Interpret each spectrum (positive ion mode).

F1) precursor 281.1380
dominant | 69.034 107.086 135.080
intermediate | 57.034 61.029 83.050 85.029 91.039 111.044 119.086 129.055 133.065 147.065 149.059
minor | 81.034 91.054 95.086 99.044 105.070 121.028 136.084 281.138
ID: Ion formula C15H21O5+; adduct and structure open. Confidence 0.99. RT = 2.2 min.
Peaks:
  281.138 precursor
  149.059 C9H9O2+ (loss of C6H12O3)
  147.065 C6H11O4+ (loss of C9H10O)
  135.080 C9H11O+ (loss of C6H10O4)
  133.065 C9H9O+ (loss of C6H12O4)
  129.055 C6H9O3+ (loss of C9H12O2)
  119.086 C9H11+ (loss of C6H10O5)
  111.044 C6H7O2+ (loss of C9H14O3)
  107.086 C8H11+ (loss of C7H10O5)
  91.039 C3H7O3+ (loss of C12H14O2)
  85.029 C4H5O2+ (loss of C11H16O3)
  83.050 C5H7O+ (loss of C10H14O4)
  69.034 C4H5O+
  61.029 C2H5O2+
  57.034 C3H5O+

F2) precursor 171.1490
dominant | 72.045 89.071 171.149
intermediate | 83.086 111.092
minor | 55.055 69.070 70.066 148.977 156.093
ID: Likely formula C9H18N2O ([M+H]+, ion C9H19N2O+). Confidence 0.92. RT = 2.2 min.
Peaks:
  171.149 precursor
  111.092 C6H11N2+ (loss of C3H8O)
  89.071 C3H9N2O+ (loss of C6H10)
  83.086 C6H11+ (loss of C3H8N2O)
  72.045 C3H6NO+ (loss of C6H13N)
  69.070 C5H9+ (loss of C4H10N2O)
  55.055 C4H7+ (loss of C5H12N2O)
Ranked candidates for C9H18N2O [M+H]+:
  3-Cyclohexyl-1,1-dimethylurea, CN(C)C(=O)NC1CCCCC1 (0.28)
  none of these (0.72)

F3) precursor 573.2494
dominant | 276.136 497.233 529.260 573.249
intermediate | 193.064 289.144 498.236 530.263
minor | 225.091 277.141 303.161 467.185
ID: Formula C28H29FN10O3 ([M+H]+), rings plus double bonds: 19. No structure assigned. RT = 2.2 min.
Peaks:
  573.249 precursor
  529.260 C27H30FN10O+ (loss of CO2)
  497.233 C26H26FN10+ (loss of C2H4O3)
  303.161 C19H19N4+
  289.144 C10H18FN6O3+
  276.136 C12H15FN7+

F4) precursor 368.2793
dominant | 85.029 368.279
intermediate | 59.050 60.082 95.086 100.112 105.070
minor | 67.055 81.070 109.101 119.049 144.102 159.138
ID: Ion formula C21H38NO4+; adduct and structure open. Likely class: Fatty Acyls. Confidence 1.00. RT = 2.3 min.
Peaks:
  368.279 precursor
  109.101 C8H13+
  105.070 C8H9+
  100.112 C6H14N+
  95.086 C7H11+
  85.029 C4H5O2+
  81.070 C6H9+
  60.082 C3H10N+
  59.050 C3H7O+

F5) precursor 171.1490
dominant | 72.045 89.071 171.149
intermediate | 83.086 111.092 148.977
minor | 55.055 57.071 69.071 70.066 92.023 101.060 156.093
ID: Likely formula C9H18N2O ([M+H]+, ion C9H19N2O+). Confidence 0.91. RT = 2.4 min.
Peaks:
  171.149 precursor
  111.092 C6H11N2+ (loss of C3H8O)
  89.071 C3H9N2O+ (loss of C6H10)
  83.086 C6H11+ (loss of C3H8N2O)
  72.045 C3H6NO+ (loss of C6H13N)
  70.066 C4H8N+ (loss of C5H11NO)
  57.071 C4H9+ (loss of C5H10N2O)
  55.055 C4H7+ (loss of C5H12N2O)
Ranked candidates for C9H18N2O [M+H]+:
  3-Cyclohexyl-1,1-dimethylurea, CN(C)C(=O)NC1CCCCC1 (0.28)
  none of these (0.72)

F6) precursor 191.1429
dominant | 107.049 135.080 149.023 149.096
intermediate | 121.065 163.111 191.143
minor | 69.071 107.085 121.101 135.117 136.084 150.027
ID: Ion formula C13H19O+; adduct and structure open. Confidence 1.00. RT = 2.5 min.
Peaks:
  191.143 precursor
  163.111 C11H15O+ (loss of C2H4)
  149.096 C10H13O+ (loss of C3H6)
  135.080 C9H11O+ (loss of C4H8)
  121.065 C8H9O+ (loss of C5H10)
  107.049 C7H7O+ (loss of C6H12)

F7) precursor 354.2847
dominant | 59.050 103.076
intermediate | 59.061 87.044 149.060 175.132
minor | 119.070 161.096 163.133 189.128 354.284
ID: Likely formula C17H36O6 ([M+NH4]+, ion C17H40NO6+). Likely class: Organooxygen compounds. Confidence 0.94. RT = 2.5 min.
Peaks:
  354.284 precursor
  175.132 C9H19O3+ (loss of C8H21NO3)
  103.076 C5H11O2+
  87.044 C4H7O2+
  59.050 C3H7O+
Ranked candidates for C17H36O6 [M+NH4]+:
  CCCCOCCOCCOCOCCOCCOCCCC (0.42)
  none of these (0.58)

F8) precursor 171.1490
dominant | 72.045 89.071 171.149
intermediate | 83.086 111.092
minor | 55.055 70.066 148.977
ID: Likely formula C9H18N2O ([M+H]+, ion C9H19N2O+). Confidence 0.92. RT = 2.5 min.
Peaks:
  171.149 precursor
  111.092 C6H11N2+ (loss of C3H8O)
  89.071 C3H9N2O+ (loss of C6H10)
  83.086 C6H11+ (loss of C3H8N2O)
  72.045 C3H6NO+ (loss of C6H13N)
  70.066 C4H8N+ (loss of C5H11NO)
  55.055 C4H7+ (loss of C5H12N2O)
Ranked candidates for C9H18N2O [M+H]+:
  3-Cyclohexyl-1,1-dimethylurea, CN(C)C(=O)NC1CCCCC1 (0.28)
  none of these (0.72)

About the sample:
Sample origin: Homo sapiens
Instrument: Q-Exactive MS
Study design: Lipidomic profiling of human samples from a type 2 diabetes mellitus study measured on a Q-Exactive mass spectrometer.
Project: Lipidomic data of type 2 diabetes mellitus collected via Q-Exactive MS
Tags: metabolomics
